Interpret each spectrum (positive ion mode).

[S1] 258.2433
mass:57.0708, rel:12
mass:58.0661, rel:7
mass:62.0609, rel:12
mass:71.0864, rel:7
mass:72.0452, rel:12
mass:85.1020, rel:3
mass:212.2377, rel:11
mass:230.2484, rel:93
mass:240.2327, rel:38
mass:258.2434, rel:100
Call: Ion C15H32NO2+, likely [M+H]+ of C15H31NO2; structure open. Likely class: Carboxylic acids and derivatives. Estimated probability 0.93. Retention time: 15.6 min.
Peaks: m/z 57.0708 C4H9+ | m/z 58.0661 C3H8N+ | m/z 62.0609 C2H8NO+ loss of C13H24O | m/z 71.0864 C5H11+ loss of C10H21NO2 | m/z 72.0452 C3H6NO+ loss of C12H26O | m/z 212.2377 C14H30N+ loss of CH2O2 | m/z 230.2484 C14H32NO+ loss of CO | m/z 240.2327 C15H30NO+ loss of H2O | m/z 258.2434 C15H32NO2+ (precursor)
Chance of each structure for C15H31NO2 [M+H]+: CCCCCCCCCCCCN(C=O)CCO (in silico): 20% | not listed: 80%

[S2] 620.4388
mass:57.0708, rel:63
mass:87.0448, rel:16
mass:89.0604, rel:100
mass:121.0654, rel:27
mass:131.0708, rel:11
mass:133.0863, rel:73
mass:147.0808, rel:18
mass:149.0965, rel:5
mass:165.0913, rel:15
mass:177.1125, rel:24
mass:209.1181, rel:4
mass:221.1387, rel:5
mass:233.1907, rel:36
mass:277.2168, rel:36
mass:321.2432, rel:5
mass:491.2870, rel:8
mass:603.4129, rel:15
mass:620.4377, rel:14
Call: Ion C32H62NO10+, likely [M+NH4]+ of C32H58O10; structure open. Estimated probability 0.99. Retention time: 15.7 min.
Peaks: m/z 57.0708 C4H9+ | m/z 87.0448 C4H7O2+ | m/z 89.0604 C4H9O2+ | m/z 121.0654 C8H9O+ | m/z 131.0708 C6H11O3+ | m/z 133.0863 C6H13O3+ | m/z 147.0808 C10H11O+ | m/z 149.0965 C10H13O+ | m/z 165.0913 C10H13O2+ | m/z 177.1125 C8H17O4+ | m/z 221.1387 C10H21O5+ | m/z 233.1907 C16H25O+ | m/z 277.2168 C18H29O2+ | m/z 321.2432 C20H33O3+ | m/z 491.2870 C24H43O10+ loss of C8H19N | m/z 603.4129 C32H59O10+ loss of NH3 | m/z 620.4377 C32H62NO10+ (precursor)
Chance of each structure for C32H58O10 [M+NH4]+: Igepal CA, CC(C)(C)CC(C)(C)c1ccc(OCCOCCOCCOCCOCCOCCOCCOCCOCCO)cc1: 48% | CCCCCCCCc1ccc(OCCOCCOCCOCCOCCOCCOCCOCCOCCO)cc1: 10% | not listed: 42%

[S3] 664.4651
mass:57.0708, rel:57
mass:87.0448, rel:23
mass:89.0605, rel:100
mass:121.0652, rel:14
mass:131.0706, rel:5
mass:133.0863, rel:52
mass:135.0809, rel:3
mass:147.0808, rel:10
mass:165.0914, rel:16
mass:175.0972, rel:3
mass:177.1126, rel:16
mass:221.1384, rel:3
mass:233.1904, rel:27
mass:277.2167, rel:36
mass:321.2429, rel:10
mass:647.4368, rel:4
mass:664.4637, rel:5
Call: Ion C34H66NO11+, likely [M+NH4]+ of C34H62O11; structure open. Estimated probability 0.99. Retention time: 15.7 min.
Peaks: m/z 57.0708 C4H9+ | m/z 87.0448 C4H7O2+ | m/z 89.0605 C4H9O2+ | m/z 121.0652 C8H9O+ | m/z 131.0706 C6H11O3+ | m/z 133.0863 C6H13O3+ | m/z 147.0808 C10H11O+ | m/z 165.0914 C10H13O2+ | m/z 177.1126 C8H17O4+ | m/z 233.1904 C16H25O+ | m/z 277.2167 C18H29O2+ | m/z 321.2429 C20H33O3+ | m/z 664.4637 C34H66NO11+ (precursor)
Chance of each structure for C34H62O11 [M+NH4]+: Oxtoxynol-10, CC(C)(C)CC(C)(C)c1ccc(OCCOCCOCCOCCOCCOCCOCCOCCOCCOCCO)cc1: 48% | CCCCCCCCc1ccc(OCCOCCOCCOCCOCCOCCOCCOCCOCCOCCO)cc1: 10% | not listed: 42%

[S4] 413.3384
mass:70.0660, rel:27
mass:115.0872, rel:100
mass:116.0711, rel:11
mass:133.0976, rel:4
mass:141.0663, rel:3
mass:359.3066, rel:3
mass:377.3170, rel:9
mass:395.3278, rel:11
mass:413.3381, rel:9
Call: Ion C23H45N2O4+, likely [M+H]+ of C23H44N2O4; structure open. Likely class: Carboxylic acids and derivatives. Estimated probability 0.96. Retention time: 15.7 min.
Peaks: m/z 70.0660 C4H8N+ | m/z 115.0872 C5H11N2O+ | m/z 116.0711 C5H10NO2+ | m/z 377.3170 C23H41N2O2+ loss of 2 H2O | m/z 395.3278 C23H43N2O3+ loss of H2O | m/z 413.3381 C23H45N2O4+ (precursor)

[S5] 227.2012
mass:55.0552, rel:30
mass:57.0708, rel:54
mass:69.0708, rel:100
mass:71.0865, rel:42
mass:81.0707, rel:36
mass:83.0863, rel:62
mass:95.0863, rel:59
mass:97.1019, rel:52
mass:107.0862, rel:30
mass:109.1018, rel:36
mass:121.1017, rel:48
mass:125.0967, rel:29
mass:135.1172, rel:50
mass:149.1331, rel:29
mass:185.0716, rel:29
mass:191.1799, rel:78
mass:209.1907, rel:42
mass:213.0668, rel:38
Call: The ion is C14H27O2+. Estimated probability 1.00. Retention time: 15.7 min.
Peaks: m/z 55.0552 C4H7+ loss of C10H20O2 | m/z 57.0708 C4H9+ loss of C10H18O2 | m/z 69.0708 C5H9+ loss of C9H18O2 | m/z 71.0865 C5H11+ loss of C9H16O2 | m/z 81.0707 C6H9+ loss of C8H18O2 | m/z 83.0863 C6H11+ loss of C8H16O2 | m/z 95.0863 C7H11+ loss of C7H16O2 | m/z 97.1019 C7H13+ loss of C7H14O2 | m/z 107.0862 C8H11+ loss of C6H16O2 | m/z 109.1018 C8H13+ loss of C6H14O2 | m/z 121.1017 C9H13+ loss of C5H14O2 | m/z 125.0967 C8H13O+ loss of C6H14O | m/z 149.1331 C11H17+ loss of C3H10O2 | m/z 191.1799 C14H23+ loss of 2 H2O | m/z 209.1907 C14H25O+ loss of H2O

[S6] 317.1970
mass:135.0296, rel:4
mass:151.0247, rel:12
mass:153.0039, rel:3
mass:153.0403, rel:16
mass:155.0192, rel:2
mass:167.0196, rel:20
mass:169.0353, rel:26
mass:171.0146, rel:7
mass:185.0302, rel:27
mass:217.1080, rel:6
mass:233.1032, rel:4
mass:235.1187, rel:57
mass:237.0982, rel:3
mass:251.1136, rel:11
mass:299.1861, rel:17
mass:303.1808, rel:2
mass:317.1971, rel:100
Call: No annotation. Retention time: 15.7 min.

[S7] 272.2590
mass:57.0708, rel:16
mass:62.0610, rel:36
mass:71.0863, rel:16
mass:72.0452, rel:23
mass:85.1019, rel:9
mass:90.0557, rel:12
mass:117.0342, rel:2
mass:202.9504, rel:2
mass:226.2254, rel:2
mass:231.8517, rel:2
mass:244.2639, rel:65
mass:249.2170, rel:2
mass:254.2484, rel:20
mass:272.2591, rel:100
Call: [M+H]+ of NAE 14:0, C16H33NO2 (rule-based lipid annotation). Retention time: 15.9 min.
Peaks: m/z 57.0708 C4H9+ | m/z 62.0610 C2H8NO+ | m/z 71.0863 C5H11+ | m/z 72.0452 C3H6NO+ | m/z 85.1019 C6H13+ loss of C10H21NO2 | m/z 90.0557 C3H8NO2+ loss of C13H26 | m/z 244.2639 C15H34NO+ loss of CO | m/z 254.2484 C16H32NO+ loss of H2O | m/z 272.2591 C16H34NO2+ (precursor)

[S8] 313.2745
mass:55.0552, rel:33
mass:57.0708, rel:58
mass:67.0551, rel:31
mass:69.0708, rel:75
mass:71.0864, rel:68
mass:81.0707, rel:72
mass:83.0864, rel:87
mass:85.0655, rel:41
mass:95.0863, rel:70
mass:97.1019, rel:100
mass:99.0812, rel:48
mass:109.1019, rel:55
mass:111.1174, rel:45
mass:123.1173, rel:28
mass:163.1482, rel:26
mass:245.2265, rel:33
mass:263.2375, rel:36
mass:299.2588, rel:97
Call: The ion is C19H37O3+. Estimated probability 1.00. Retention time: 16.0 min.
Peaks: m/z 55.0552 C4H7+ | m/z 57.0708 C4H9+ | m/z 67.0551 C5H7+ | m/z 69.0708 C5H9+ | m/z 71.0864 C5H11+ | m/z 81.0707 C6H9+ | m/z 83.0864 C6H11+ | m/z 85.0655 C5H9O+ | m/z 95.0863 C7H11+ | m/z 97.1019 C7H13+ | m/z 99.0812 C6H11O+ | m/z 109.1019 C8H13+ | m/z 111.1174 C8H15+ | m/z 123.1173 C9H15+ loss of C10H22O3 | m/z 163.1482 C12H19+ loss of C7H18O3 | m/z 245.2265 C18H29+ loss of CH8O3 | m/z 263.2375 C18H31O+ loss of CH6O2 | m/z 299.2588 C18H35O3+ loss of CH2
Chance of each structure for C19H36O3 [M+H]+: CCCCCCCCC1OC1CCCCCCCC(=O)OC: 11% | not listed: 89%

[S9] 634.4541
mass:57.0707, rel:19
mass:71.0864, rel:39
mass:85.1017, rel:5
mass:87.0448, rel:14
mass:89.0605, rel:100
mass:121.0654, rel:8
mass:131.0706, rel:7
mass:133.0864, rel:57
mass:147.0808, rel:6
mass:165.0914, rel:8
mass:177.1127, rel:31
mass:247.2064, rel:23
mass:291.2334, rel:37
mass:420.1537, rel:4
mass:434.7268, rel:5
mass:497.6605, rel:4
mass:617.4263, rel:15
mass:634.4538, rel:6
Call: Neutral formula C33H60O10 ([M+NH4]+); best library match Nonoxynol-9, SMILES CCCCCCCCCc1ccc(OCCOCCOCCOCCOCCOCCOCCOCCOCCO)cc1. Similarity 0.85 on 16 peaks. Retention time: 16.0 min.
Peaks: m/z 57.0707 C4H9+ from *CCCC | m/z 71.0864 C5H11+ from *CCCCC | m/z 85.1017 C6H13+ from *CCCCCC | m/z 87.0448 C4H7O2+ | m/z 89.0605 C4H9O2+ from *CCOCCO | m/z 121.0654 C8H9O+ | m/z 131.0706 C6H11O3+ | m/z 133.0864 C6H13O3+ from *CCOCCOCCO | m/z 147.0808 C10H11O+ | m/z 165.0914 C10H13O2+ | m/z 177.1127 C8H17O4+ from *CCOCCOCCOCCO | m/z 247.2064 C17H27O+ from *CCOc1ccc(CCCCCCCCC)cc1 | m/z 291.2334 C19H31O2+ from *CCOCCOc1ccc(CCCCCCCCC)cc1 | m/z 617.4263 C33H61O10+ loss of NH3 | m/z 634.4538 C33H64NO10+ (precursor)

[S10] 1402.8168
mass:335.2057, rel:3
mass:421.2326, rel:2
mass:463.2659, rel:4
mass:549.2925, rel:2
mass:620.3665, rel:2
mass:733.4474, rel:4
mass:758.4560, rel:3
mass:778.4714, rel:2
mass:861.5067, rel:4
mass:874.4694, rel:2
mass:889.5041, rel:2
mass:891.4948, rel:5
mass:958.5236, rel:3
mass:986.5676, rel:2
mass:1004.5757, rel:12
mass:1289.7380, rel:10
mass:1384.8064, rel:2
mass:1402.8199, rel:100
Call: Unknown. Retention time: 16.7 min.

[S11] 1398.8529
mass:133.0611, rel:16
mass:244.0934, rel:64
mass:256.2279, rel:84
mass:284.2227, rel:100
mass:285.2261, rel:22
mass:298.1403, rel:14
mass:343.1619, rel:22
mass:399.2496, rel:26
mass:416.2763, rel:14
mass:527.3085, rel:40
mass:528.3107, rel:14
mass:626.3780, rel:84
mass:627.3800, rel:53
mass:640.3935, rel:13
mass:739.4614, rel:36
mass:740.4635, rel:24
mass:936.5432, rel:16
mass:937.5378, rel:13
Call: No annotation. Retention time: 16.7 min.

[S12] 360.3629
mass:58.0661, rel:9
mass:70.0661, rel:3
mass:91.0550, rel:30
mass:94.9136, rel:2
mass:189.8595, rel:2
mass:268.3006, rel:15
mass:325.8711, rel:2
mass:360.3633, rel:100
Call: [M]+ of C25H46N: Cetalkonium, CCCCCCCCCCCCCCCC[N+](C)(C)Cc1ccccc1, or an isomer much like it. Estimated probability 0.96. Retention time: 16.9 min.
Peaks: m/z 58.0661 C3H8N+ | m/z 70.0661 C4H8N+ | m/z 91.0550 C7H7+ | m/z 268.3006 C18H38N+ loss of C7H8 | m/z 360.3633 C25H46N+ (precursor)
Chance of each structure for C25H46N [M]+: Cetalkonium, CCCCCCCCCCCCCCCC[N+](C)(C)Cc1ccccc1: 96% | not listed: 4%

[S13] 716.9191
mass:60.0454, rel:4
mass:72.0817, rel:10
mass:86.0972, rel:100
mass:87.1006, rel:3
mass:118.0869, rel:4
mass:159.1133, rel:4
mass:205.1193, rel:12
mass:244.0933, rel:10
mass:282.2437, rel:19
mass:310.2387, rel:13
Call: Unknown. Retention time: 17.1 min.

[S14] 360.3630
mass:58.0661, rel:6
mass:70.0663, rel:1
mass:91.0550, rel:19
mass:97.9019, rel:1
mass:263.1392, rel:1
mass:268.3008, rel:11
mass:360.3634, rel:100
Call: [M]+ of C25H46N: Cetalkonium, CCCCCCCCCCCCCCCC[N+](C)(C)Cc1ccccc1, or an isomer much like it. Estimated probability 0.97. Retention time: 17.2 min.
Peaks: m/z 58.0661 C3H8N+ | m/z 70.0663 C4H8N+ | m/z 91.0550 C7H7+ | m/z 268.3008 C18H38N+ loss of C7H8 | m/z 360.3634 C25H46N+ (precursor)
Chance of each structure for C25H46N [M]+: Cetalkonium, CCCCCCCCCCCCCCCC[N+](C)(C)Cc1ccccc1: 97% | not listed: 3%

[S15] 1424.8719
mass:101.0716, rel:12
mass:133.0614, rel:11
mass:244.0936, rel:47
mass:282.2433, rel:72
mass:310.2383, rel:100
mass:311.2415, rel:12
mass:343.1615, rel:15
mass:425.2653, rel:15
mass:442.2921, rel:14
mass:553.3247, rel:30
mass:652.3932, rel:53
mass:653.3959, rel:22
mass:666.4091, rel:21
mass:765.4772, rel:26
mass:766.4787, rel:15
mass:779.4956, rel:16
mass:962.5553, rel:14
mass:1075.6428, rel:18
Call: No confident match or formula. Retention time: 17.2 min.

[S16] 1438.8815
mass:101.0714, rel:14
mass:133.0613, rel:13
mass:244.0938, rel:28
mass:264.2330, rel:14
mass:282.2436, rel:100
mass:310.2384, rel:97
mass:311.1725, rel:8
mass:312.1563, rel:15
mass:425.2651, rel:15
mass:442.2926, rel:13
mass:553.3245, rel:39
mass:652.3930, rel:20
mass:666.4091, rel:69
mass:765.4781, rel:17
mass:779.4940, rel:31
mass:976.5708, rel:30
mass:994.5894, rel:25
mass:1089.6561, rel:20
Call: Not annotated. Retention time: 17.3 min.

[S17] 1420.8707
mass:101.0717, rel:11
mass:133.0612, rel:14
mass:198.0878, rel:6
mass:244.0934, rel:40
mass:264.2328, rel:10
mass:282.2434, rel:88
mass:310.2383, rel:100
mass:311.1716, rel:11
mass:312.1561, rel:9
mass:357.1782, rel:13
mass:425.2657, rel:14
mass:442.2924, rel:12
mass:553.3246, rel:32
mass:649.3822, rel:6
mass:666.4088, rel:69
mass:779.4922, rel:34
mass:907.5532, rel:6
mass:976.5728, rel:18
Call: No annotation. Retention time: 17.3 min.

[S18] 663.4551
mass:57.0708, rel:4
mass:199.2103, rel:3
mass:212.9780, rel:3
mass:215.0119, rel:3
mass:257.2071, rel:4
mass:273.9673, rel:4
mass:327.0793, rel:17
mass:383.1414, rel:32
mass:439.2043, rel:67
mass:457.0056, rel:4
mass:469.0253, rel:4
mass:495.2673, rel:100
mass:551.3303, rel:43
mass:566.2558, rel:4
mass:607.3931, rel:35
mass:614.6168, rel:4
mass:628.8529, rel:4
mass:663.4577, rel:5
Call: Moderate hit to Tris(2,4-di-tert-butylphenyl)phosphate, CC(C)(C)c1ccc(OP(=O)(Oc2ccc(C(C)(C)C)cc2C(C)(C)C)Oc2ccc(C(C)(C)C)cc2C(C)(C)C)c(C(C)(C)C)c1; C42H63O4P as [M+H]+. The formula is firmer than the structure. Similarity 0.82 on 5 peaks. Retention time: 17.5 min.
Peaks: m/z 383.1414 C22H24O4P+ | m/z 439.2043 C26H32O4P+ | m/z 495.2673 C30H40O4P+ loss of C12H24 | m/z 551.3303 C34H48O4P+ loss of C8H16 | m/z 607.3931 C38H56O4P+ loss of C4H8 | m/z 663.4577 C42H64O4P+ (precursor)

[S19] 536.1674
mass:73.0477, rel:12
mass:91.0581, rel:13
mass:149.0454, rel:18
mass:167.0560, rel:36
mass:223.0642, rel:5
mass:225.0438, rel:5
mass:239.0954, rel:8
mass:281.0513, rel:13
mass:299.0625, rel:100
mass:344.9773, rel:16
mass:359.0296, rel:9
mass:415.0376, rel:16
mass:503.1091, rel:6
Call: Not annotated. Retention time: 18.7 min.

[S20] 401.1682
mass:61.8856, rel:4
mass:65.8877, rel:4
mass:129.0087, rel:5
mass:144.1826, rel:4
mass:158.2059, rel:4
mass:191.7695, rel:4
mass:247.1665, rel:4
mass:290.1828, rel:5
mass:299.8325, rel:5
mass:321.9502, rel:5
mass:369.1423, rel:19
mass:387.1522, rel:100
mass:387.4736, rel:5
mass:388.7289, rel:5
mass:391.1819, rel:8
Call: Not annotated. Retention time: 20.6 min.

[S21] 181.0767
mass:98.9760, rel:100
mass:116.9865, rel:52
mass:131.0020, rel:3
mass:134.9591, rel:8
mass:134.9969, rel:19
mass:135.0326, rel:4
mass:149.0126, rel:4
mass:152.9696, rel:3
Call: Unassigned. Retention time: 20.7 min.

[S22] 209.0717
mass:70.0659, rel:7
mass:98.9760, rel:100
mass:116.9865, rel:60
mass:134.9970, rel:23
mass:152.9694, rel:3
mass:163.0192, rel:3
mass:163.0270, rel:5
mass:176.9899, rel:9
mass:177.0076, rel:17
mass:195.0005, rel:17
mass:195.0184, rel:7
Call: Unknown. Retention time: 20.7 min.

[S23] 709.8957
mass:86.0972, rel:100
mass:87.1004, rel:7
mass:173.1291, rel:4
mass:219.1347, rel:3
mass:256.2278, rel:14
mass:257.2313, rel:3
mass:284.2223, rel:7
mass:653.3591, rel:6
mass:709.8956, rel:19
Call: Unknown. Retention time: 21.0 min.

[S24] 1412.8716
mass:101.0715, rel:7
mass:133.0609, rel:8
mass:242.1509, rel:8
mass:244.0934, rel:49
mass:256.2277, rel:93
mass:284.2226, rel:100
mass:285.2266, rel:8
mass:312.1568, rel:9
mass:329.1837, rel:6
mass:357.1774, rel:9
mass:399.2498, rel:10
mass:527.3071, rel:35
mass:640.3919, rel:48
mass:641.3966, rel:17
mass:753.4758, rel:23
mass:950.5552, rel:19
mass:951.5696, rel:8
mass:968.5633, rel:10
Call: Not annotated. Retention time: 21.1 min.

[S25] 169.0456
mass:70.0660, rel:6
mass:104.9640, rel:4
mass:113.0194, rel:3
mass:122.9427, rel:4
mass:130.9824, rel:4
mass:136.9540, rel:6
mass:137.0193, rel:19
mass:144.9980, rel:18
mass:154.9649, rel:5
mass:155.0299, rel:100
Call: No annotation. Retention time: 21.2 min.

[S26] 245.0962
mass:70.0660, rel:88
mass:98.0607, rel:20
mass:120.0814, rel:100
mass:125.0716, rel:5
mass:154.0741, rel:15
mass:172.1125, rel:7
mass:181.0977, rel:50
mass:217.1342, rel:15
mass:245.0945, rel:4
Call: Ion C10H17N2O3S+, likely [M+H]+ of C10H16N2O3S; structure open. Estimated probability 0.98. Retention time: 21.3 min.
Peaks: m/z 70.0660 C4H8N+ loss of C6H9NO3S | m/z 98.0607 C5H8NO+ loss of C5H9NO2S | m/z 120.0814 C8H10N+ loss of C2H7NO3S | m/z 125.0716 C6H9N2O+ loss of C4H8O2S | m/z 154.0741 C7H10N2O2+• | m/z 181.0977 C9H13N2O2+ loss of CH4OS | m/z 245.0945 C10H17N2O3S+ (precursor)
Chance of each structure for C10H16N2O3S [M+H]+: Cyclo(L-Pro-OMet), C[S+]([O-])CCC1NC(=O)C2CCCN2C1=O: 34% | not listed: 66%

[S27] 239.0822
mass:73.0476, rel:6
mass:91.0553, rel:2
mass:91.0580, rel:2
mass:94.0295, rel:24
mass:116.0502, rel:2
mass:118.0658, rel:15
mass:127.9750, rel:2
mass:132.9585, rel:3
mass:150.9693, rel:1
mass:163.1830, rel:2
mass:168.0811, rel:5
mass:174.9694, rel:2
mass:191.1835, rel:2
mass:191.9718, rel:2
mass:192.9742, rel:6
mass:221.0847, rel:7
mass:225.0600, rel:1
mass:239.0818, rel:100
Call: Ion C14H11N2O2+, likely [M+H]+ of C14H10N2O2; structure open. Estimated probability 0.91. Retention time: 21.4 min.
Peaks: m/z 91.0553 C7H7+ loss of C7H4N2O2 | m/z 94.0295 C5H4NO+ loss of C9H7NO | m/z 116.0502 C8H6N+ loss of C6H5NO2 | m/z 118.0658 C8H8N+ loss of C6H3NO2 | m/z 168.0811 C12H10N+ loss of C2HNO2 | m/z 239.0818 C14H11N2O2+ (precursor)
Chance of each structure for C14H10N2O2 [M+H]+: 3-benzylpyrrolo[1,2-a]pyrazine-1,4-dione, O=C1N=C(Cc2ccccc2)C(=O)n2cccc21: 16% | not listed: 84%

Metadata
Organism or sample type: Pseudomonas fluorescens
Mass spectrometer: Q Exactive
Preparation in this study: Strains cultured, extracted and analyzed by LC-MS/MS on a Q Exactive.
Strain: PgKB31
Data set: Tiny Earth JGI strains Batch 1
Tags: Tiny Earth, JGI, Antibiotic Discovery
